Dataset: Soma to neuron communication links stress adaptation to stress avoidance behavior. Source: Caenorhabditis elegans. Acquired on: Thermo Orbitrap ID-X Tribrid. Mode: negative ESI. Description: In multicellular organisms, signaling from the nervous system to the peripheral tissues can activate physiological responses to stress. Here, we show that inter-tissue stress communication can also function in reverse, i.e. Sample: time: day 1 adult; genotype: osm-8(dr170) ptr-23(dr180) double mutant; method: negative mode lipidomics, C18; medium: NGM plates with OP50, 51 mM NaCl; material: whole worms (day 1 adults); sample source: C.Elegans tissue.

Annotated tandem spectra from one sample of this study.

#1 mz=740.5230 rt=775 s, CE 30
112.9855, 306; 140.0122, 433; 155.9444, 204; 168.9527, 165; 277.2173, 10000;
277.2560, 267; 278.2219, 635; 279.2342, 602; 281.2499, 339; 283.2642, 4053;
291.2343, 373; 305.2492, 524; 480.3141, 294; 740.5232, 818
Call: PE 18:0_18:3, C41H76NO8P, [M-H]-; phosphatidylethanolamine by its class-specific fragments. Double-bond positions are not determined.
Peaks: 140.0122: C2H7NO4P-; 277.2173: C18H29O2-; 283.2642: C18H35O2-; 305.2492: C20H33O2-; 740.5232: precursor

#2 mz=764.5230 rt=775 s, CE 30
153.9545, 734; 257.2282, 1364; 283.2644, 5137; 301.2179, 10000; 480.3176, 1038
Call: Likely formula C43H76NO8P ([M-H]-, ion C43H75NO8P-). Likely class: Glycerophospholipids.
Peaks: 153.9545: CHNO6P-; 257.2282: C19H29-; 283.2644: C18H35O2-; 301.2179: C20H29O2-

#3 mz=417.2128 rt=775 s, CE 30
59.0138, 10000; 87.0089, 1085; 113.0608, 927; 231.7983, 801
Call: Composition C20H33O9-; not identified further.
Peaks: 59.0138: C2H3O2-; 87.0089: C3H3O3-; 113.0608: C6H9O2-

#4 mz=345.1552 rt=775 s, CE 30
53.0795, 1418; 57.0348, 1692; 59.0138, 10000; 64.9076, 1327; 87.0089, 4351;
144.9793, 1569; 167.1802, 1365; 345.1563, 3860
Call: Composition C16H25O8-; not identified further.
Peaks: 57.0348: C3H5O-; 59.0138: C2H3O2-; 87.0089: C3H3O3-; 167.1802: C12H23-; 345.1563: precursor

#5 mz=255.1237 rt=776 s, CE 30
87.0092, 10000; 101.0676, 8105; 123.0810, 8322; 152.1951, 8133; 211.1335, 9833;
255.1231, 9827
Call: Composition C13H19O5-; not identified further.
Ranked candidates for C13H20O5 [M-H]-: Tricladic acid A, C=C(C(=O)O)C(=CCCCCCC(C)O)C(=O)O, p=0.09; Tricladic acid B, C=C(C(=O)O)C(=CCCCCC(O)CC)C(=O)O, p=0.06; Tricladic acid C, C=C(C(=O)O)C(=CCCCCCCCO)C(=O)O, p=0.04; something else, p=0.81
Peaks: 87.0092: C3H3O3-; 123.0810: C8H11O-; 211.1335: C12H19O3-; 255.1231: precursor

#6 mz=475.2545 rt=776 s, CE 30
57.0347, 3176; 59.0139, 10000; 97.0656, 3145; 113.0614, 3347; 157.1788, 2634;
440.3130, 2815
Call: Composition C23H39O10-; not identified further.
Peaks: 57.0347: C3H5O-; 59.0139: C2H3O2-; 97.0656: C6H9O-; 113.0614: C6H9O2-

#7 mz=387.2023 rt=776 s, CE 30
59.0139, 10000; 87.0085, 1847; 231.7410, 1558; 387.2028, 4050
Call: Composition C19H31O8-; not identified further.
Peaks: 59.0139: C2H3O2-; 87.0085: C3H3O3-; 387.2028: precursor

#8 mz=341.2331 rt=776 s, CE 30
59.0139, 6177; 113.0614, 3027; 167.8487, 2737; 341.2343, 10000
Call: Composition C19H33O5-; not identified further.
Peaks: 59.0139: C2H3O2-; 113.0614: C6H9O2-; 341.2343: precursor
